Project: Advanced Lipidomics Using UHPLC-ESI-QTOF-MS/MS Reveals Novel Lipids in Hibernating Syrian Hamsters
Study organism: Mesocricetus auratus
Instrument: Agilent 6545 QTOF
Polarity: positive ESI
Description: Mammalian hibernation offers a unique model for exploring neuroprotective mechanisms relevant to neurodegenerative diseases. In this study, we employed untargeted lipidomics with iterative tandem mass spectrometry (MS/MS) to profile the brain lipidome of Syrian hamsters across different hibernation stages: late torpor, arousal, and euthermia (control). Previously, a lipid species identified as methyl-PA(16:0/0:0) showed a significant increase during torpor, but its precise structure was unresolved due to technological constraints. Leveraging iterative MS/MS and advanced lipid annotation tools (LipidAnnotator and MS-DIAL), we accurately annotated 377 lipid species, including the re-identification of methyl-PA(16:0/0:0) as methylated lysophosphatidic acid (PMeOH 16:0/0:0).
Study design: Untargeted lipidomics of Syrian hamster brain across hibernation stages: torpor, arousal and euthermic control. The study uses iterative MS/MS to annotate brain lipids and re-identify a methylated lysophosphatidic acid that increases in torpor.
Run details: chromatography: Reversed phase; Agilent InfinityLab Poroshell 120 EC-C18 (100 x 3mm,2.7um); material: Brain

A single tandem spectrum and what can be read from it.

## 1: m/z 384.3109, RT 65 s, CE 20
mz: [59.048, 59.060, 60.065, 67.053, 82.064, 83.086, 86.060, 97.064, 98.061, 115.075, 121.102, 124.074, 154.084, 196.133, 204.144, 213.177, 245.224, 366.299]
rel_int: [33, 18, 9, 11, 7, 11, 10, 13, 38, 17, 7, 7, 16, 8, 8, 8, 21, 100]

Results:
1 (384.3109): Assigned ions: 366.299 C22H40NO3+, 98.061 C5H8NO+. Best ion formula, uncertain: C22H42NO4+.
